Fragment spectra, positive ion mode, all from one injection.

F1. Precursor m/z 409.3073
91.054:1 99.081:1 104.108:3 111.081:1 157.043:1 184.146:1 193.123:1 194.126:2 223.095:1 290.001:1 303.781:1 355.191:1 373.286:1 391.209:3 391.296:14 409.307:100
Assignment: Tentative composition C23H41N2O4+. It comes off at 408 s.
Fragment ions: 91.054 C7H7+; 99.081 C6H11O+; 104.108 C5H14NO+; 111.081 C7H11O+; 193.123 C12H17O2+; 373.286 C23H37N2O2+; 391.296 C23H39N2O3+; 409.307 C23H41N2O4+ precursor
Possible structures for C23H40N2O4 [M+H]+ (probability): 1-(4-nitrophenyl)-2-(tetradecylamino)propane-1,3-diol, CCCCCCCCCCCCCCNC(CO)C(O)c1ccc([N+](=O)[O-])cc1 0.39; COCCC(=O)NC1CCC2(C)CCC(C(C)C(=O)N3CCCC3)C(O)C2C1C 0.06; COCC(=O)NC1CCC2(C)CCC(C(C)C(=O)N3CCCCC3)C(O)C2C1C 0.03; none of these 0.52

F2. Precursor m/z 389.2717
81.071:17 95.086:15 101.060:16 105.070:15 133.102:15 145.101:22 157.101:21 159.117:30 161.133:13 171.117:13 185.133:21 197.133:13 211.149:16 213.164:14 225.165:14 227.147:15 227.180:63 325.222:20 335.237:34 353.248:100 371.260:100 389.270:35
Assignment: The ion is C24H37O4+. It comes off at 410 s.
Fragment ions: 81.071 C6H9+; 95.086 C7H11+; 101.060 C5H9O2+; 105.070 C8H9+; 133.102 C10H13+; 145.101 C11H13+; 157.101 C12H13+; 159.117 C12H15+; 161.133 C12H17+; 171.117 C13H15+; 185.133 C14H17+; 197.133 C15H17+; 211.149 C16H19+; 213.164 C16H21+; 225.165 C17H21+; 227.180 C17H23+; 335.237 C24H31O+; 353.248 C24H33O2+; 371.260 C24H35O3+; 389.270 C24H37O4+ precursor

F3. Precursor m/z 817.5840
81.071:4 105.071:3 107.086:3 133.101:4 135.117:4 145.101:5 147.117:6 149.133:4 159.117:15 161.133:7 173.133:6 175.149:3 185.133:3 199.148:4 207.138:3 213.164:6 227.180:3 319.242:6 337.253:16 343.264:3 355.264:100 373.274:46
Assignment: The ion is C48H81O10+. Class: Steroids and steroid derivatives. It comes off at 413 s.
Fragment ions: 81.071 C6H9+; 145.101 C11H13+; 147.117 C11H15+; 159.117 C12H15+; 161.133 C12H17+; 173.133 C13H17+; 199.148 C15H19+; 213.164 C16H21+; 319.242 C24H31+; 337.253 C24H33O+; 355.264 C24H35O2+; 373.274 C24H37O3+
Possible structures for C24H40O5 [2M+H]+ (probability): Muricholic acid, CC(CCC(=O)O)C1CCC2C3C(O)C(O)C4CC(O)CCC4(C)C3CCC12C 0.30; none of these 0.70

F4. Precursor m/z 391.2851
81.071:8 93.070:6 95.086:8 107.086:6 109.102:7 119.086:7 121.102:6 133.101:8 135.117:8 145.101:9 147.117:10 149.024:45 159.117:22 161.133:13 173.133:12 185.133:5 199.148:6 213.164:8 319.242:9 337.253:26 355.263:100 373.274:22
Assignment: The ion is C24H39O4+. Class: Steroids and steroid derivatives. It comes off at 416 s.
Fragment ions: 81.071 C6H9+; 93.070 C7H9+; 95.086 C7H11+; 107.086 C8H11+; 109.102 C8H13+; 119.086 C9H11+; 121.102 C9H13+; 133.101 C10H13+; 135.117 C10H15+; 145.101 C11H13+; 147.117 C11H15+; 149.024 C8H5O3+; 159.117 C12H15+; 161.133 C12H17+; 173.133 C13H17+; 185.133 C14H17+; 199.148 C15H19+; 213.164 C16H21+; 319.242 C24H31+; 337.253 C24H33O+; 355.263 C24H35O2+; 373.274 C24H37O3+

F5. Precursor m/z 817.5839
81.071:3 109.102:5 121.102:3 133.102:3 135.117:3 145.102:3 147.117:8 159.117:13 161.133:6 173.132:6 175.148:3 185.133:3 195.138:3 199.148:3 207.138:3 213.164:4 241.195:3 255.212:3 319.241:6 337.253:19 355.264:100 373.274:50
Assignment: The ion is C48H81O10+. Class: Steroids and steroid derivatives. It comes off at 420 s.
Fragment ions: 109.102 C8H13+; 147.117 C11H15+; 159.117 C12H15+; 161.133 C12H17+; 173.132 C13H17+; 319.241 C24H31+; 337.253 C24H33O+; 355.264 C24H35O2+; 373.274 C24H37O3+
Possible structures for C24H40O5 [2M+H]+ (probability): Muricholic acid, CC(CCC(=O)O)C1CCC2C3C(O)C(O)C4CC(O)CCC4(C)C3CCC12C 0.30; none of these 0.70

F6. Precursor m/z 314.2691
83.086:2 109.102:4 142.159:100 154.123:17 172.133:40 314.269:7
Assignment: The ion is C18H36NO3+. It comes off at 421 s.
Fragment ions: 142.159 C9H20N+; 154.123 C9H16NO+; 172.133 C9H18NO2+; 314.269 C18H36NO3+ precursor

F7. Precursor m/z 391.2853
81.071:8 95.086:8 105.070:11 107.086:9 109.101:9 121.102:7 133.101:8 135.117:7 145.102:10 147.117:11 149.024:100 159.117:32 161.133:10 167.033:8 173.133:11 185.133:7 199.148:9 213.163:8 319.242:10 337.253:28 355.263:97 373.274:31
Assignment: The ion is C24H39O4+. It comes off at 422 s.
Fragment ions: 81.071 C6H9+; 95.086 C7H11+; 105.070 C8H9+; 107.086 C8H11+; 109.101 C8H13+; 121.102 C9H13+; 133.101 C10H13+; 135.117 C10H15+; 145.102 C11H13+; 147.117 C11H15+; 149.024 C8H5O3+; 159.117 C12H15+; 161.133 C12H17+; 173.133 C13H17+; 185.133 C14H17+; 199.148 C15H19+; 319.242 C24H31+; 337.253 C24H33O+; 355.263 C24H35O2+; 373.274 C24H37O3+

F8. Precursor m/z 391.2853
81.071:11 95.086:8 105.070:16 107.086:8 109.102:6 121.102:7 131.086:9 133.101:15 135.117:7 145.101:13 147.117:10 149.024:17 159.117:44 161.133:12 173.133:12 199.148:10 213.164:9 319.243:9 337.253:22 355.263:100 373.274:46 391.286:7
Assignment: The ion is C24H39O4+. It comes off at 427 s.
Fragment ions: 81.071 C6H9+; 95.086 C7H11+; 105.070 C8H9+; 107.086 C8H11+; 109.102 C8H13+; 121.102 C9H13+; 131.086 C10H11+; 133.101 C10H13+; 135.117 C10H15+; 145.101 C11H13+; 147.117 C11H15+; 149.024 C8H5O3+; 159.117 C12H15+; 161.133 C12H17+; 173.133 C13H17+; 199.148 C15H19+; 213.164 C16H21+; 319.243 C24H31+; 337.253 C24H33O+; 355.263 C24H35O2+; 373.274 C24H37O3+; 391.286 C24H39O4+ precursor

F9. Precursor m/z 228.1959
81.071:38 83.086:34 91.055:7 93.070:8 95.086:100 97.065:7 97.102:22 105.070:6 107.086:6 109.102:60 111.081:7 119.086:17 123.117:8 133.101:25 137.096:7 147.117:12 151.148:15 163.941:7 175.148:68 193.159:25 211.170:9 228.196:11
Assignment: The ion is C13H26NO2+. Class: Fatty Acyls. It comes off at 428 s.
Fragment ions: 81.071 C6H9+; 83.086 C6H11+; 91.055 C7H7+; 93.070 C7H9+; 95.086 C7H11+; 97.065 C6H9O+; 97.102 C7H13+; 105.070 C8H9+; 107.086 C8H11+; 109.102 C8H13+; 111.081 C7H11O+; 119.086 C9H11+; 123.117 C9H15+; 133.101 C10H13+; 147.117 C11H15+; 151.148 C11H19+; 175.148 C13H19+; 193.159 C13H21O+; 211.170 C13H23O2+; 228.196 C13H26NO2+ precursor

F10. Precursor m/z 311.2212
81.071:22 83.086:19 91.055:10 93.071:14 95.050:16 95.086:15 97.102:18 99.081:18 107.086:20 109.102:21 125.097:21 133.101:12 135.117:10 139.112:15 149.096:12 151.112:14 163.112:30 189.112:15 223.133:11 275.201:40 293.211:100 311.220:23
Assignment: The ion is C18H31O4+. It comes off at 429 s.
Fragment ions: 81.071 C6H9+; 83.086 C6H11+; 91.055 C7H7+; 93.071 C7H9+; 95.050 C6H7O+; 95.086 C7H11+; 97.102 C7H13+; 99.081 C6H11O+; 107.086 C8H11+; 109.102 C8H13+; 125.097 C8H13O+; 133.101 C10H13+; 135.117 C10H15+; 139.112 C9H15O+; 149.096 C10H13O+; 151.112 C10H15O+; 163.112 C11H15O+; 189.112 C9H17O4+; 223.133 C13H19O3+; 275.201 C18H27O2+; 293.211 C18H29O3+; 311.220 C18H31O4+ precursor

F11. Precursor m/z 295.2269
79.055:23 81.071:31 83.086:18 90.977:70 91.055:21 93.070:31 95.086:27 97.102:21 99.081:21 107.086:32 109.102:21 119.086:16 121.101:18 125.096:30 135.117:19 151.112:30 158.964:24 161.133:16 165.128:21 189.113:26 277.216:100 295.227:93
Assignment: The ion is C18H31O3+. It comes off at 434 s.
Fragment ions: 79.055 C6H7+; 81.071 C6H9+; 83.086 C6H11+; 91.055 C7H7+; 93.070 C7H9+; 95.086 C7H11+; 97.102 C7H13+; 99.081 C6H11O+; 107.086 C8H11+; 109.102 C8H13+; 119.086 C9H11+; 121.101 C9H13+; 125.096 C8H13O+; 135.117 C10H15+; 151.112 C10H15O+; 161.133 C12H17+; 165.128 C11H17O+; 277.216 C18H29O2+; 295.227 C18H31O3+ precursor

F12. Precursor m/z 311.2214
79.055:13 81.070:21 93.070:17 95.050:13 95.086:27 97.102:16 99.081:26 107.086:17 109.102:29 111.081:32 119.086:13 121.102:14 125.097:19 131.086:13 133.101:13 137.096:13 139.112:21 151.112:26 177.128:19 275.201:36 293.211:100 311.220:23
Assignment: The ion is C18H31O4+. It comes off at 436 s.
Fragment ions: 79.055 C6H7+; 81.070 C6H9+; 93.070 C7H9+; 95.050 C6H7O+; 95.086 C7H11+; 97.102 C7H13+; 99.081 C6H11O+; 107.086 C8H11+; 109.102 C8H13+; 111.081 C7H11O+; 119.086 C9H11+; 121.102 C9H13+; 125.097 C8H13O+; 131.086 C10H11+; 133.101 C10H13+; 137.096 C9H13O+; 139.112 C9H15O+; 151.112 C10H15O+; 177.128 C12H17O+; 275.201 C18H27O2+; 293.211 C18H29O3+; 311.220 C18H31O4+ precursor

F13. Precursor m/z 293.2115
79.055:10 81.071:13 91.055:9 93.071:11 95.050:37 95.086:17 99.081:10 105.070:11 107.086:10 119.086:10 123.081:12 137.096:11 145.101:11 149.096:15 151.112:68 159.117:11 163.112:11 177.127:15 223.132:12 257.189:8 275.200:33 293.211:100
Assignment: The ion is C18H29O3+. It comes off at 437 s.
Fragment ions: 79.055 C6H7+; 81.071 C6H9+; 91.055 C7H7+; 93.071 C7H9+; 95.050 C6H7O+; 95.086 C7H11+; 99.081 C6H11O+; 105.070 C8H9+; 107.086 C8H11+; 119.086 C9H11+; 123.081 C8H11O+; 137.096 C9H13O+; 145.101 C11H13+; 149.096 C10H13O+; 151.112 C10H15O+; 159.117 C12H15+; 163.112 C11H15O+; 275.200 C18H27O2+; 293.211 C18H29O3+ precursor

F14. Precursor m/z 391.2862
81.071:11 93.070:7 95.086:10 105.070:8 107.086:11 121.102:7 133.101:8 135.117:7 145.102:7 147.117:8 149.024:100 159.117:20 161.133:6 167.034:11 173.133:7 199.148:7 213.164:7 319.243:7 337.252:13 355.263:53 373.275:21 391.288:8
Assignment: The ion is C24H39O4+. It comes off at 438 s.
Fragment ions: 81.071 C6H9+; 93.070 C7H9+; 95.086 C7H11+; 105.070 C8H9+; 107.086 C8H11+; 121.102 C9H13+; 133.101 C10H13+; 135.117 C10H15+; 145.102 C11H13+; 147.117 C11H15+; 149.024 C8H5O3+; 159.117 C12H15+; 161.133 C12H17+; 167.034 C8H7O4+; 173.133 C13H17+; 199.148 C15H19+; 213.164 C16H21+; 319.243 C24H31+; 337.252 C24H33O+; 355.263 C24H35O2+; 373.275 C24H37O3+; 391.288 C24H39O4+ precursor

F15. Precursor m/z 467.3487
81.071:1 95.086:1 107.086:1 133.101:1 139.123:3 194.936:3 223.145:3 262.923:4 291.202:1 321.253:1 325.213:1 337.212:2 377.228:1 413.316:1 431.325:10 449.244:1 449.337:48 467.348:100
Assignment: Tentative composition C26H47N2O5+. It comes off at 439 s.
Fragment ions: 139.123 C8H15N2+; 223.145 C12H19N2O2+; 337.212 C18H29N2O4+; 449.337 C26H45N2O4+; 467.348 C26H47N2O5+ precursor

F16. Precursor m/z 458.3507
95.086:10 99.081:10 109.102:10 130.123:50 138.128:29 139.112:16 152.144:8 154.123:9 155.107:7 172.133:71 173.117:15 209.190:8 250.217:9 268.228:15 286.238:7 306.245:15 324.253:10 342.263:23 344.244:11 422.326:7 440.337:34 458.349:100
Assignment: The ion is C25H48NO6+. It comes off at 440 s.
Fragment ions: 95.086 C7H11+; 99.081 C6H11O+; 109.102 C8H13+; 130.123 C7H16NO+; 138.128 C9H16N+; 139.112 C9H15O+; 152.144 C10H18N+; 154.123 C9H16NO+; 155.107 C9H15O2+; 172.133 C9H18NO2+; 173.117 C9H17O3+; 209.190 C14H25O+; 250.217 C16H28NO+; 268.228 C16H30NO2+; 286.238 C16H32NO3+; 324.253 C19H34NO3+; 342.263 C19H36NO4+; 344.244 C18H34NO5+; 422.326 C25H44NO4+; 440.337 C25H46NO5+; 458.349 C25H48NO6+ precursor

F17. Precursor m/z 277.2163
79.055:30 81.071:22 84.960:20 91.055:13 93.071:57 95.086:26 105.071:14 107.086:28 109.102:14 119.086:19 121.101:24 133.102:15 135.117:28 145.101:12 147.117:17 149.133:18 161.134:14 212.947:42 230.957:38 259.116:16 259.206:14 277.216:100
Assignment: The ion is C18H29O2+. It comes off at 442 s.
Fragment ions: 79.055 C6H7+; 81.071 C6H9+; 91.055 C7H7+; 93.071 C7H9+; 95.086 C7H11+; 105.071 C8H9+; 107.086 C8H11+; 109.102 C8H13+; 119.086 C9H11+; 121.101 C9H13+; 133.102 C10H13+; 135.117 C10H15+; 145.101 C11H13+; 147.117 C11H15+; 149.133 C11H17+; 161.134 C12H17+; 259.206 C18H27O+; 277.216 C18H29O2+ precursor

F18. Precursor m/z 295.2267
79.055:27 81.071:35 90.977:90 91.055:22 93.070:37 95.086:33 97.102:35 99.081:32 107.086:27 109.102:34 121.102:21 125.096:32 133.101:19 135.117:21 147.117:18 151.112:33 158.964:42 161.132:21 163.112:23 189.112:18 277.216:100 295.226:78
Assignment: The ion is C18H31O3+. It comes off at 442 s.
Fragment ions: 79.055 C6H7+; 81.071 C6H9+; 91.055 C7H7+; 93.070 C7H9+; 95.086 C7H11+; 97.102 C7H13+; 99.081 C6H11O+; 107.086 C8H11+; 109.102 C8H13+; 121.102 C9H13+; 125.096 C8H13O+; 133.101 C10H13+; 135.117 C10H15+; 147.117 C11H15+; 151.112 C10H15O+; 161.132 C12H17+; 163.112 C11H15O+; 277.216 C18H29O2+; 295.226 C18H31O3+ precursor

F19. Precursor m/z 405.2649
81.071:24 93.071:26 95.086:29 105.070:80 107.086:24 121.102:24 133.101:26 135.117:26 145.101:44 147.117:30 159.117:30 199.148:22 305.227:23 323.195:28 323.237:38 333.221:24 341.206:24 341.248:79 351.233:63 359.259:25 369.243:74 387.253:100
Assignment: Ion C24H37O5+, likely [M+H]+ of C24H36O5; structure open. It comes off at 443 s.
Fragment ions: 81.071 C6H9+; 93.071 C7H9+; 95.086 C7H11+; 105.070 C8H9+; 107.086 C8H11+; 121.102 C9H13+; 133.101 C10H13+; 135.117 C10H15+; 145.101 C11H13+; 147.117 C11H15+; 159.117 C12H15+; 199.148 C15H19+; 305.227 C23H29+; 323.237 C23H31O+; 333.221 C24H29O+; 341.248 C23H33O2+; 351.233 C24H31O2+; 359.259 C23H35O3+; 369.243 C24H33O3+; 387.253 C24H35O4+
Possible structures for C24H36O5 [M+H]+ (probability): 6,7-diketolithocholic acid, CC(CCC(=O)O)C1CCC2C3C(=O)C(=O)C4CC(O)CCC4(C)C3CCC12C 0.05; CC(CCC(=O)O)C1CCC2C3CCC4CC(O)C(=O)C(=O)C4(C)C3CCC12C 0.04; 2beta,3beta-Dihydroxy-6-oxo-5alpha-chol-7-en-24-oic acid, CC(CCC(=O)O)C1CCC2C3=CC(=O)C4CC(O)C(O)CC4(C)C3CCC21C 0.04; none of these 0.87

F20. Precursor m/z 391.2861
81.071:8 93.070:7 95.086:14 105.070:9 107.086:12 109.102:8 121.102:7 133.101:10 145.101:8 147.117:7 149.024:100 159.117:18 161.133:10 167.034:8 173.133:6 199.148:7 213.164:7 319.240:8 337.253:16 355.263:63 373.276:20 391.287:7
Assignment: The ion is C24H39O4+. It comes off at 444 s.
Fragment ions: 81.071 C6H9+; 93.070 C7H9+; 95.086 C7H11+; 105.070 C8H9+; 107.086 C8H11+; 109.102 C8H13+; 121.102 C9H13+; 133.101 C10H13+; 145.101 C11H13+; 147.117 C11H15+; 149.024 C8H5O3+; 159.117 C12H15+; 161.133 C12H17+; 167.034 C8H7O4+; 173.133 C13H17+; 199.148 C15H19+; 213.164 C16H21+; 337.253 C24H33O+; 355.263 C24H35O2+; 373.276 C24H37O3+; 391.287 C24H39O4+ precursor

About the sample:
Source: Mus musculus
Mass spectrometer: Q Exactive
Run details: health: healthy; extract: methanol-water (4:1); method: C18 reverse phase, positive ESI, Q Exactive; material: feces
Title: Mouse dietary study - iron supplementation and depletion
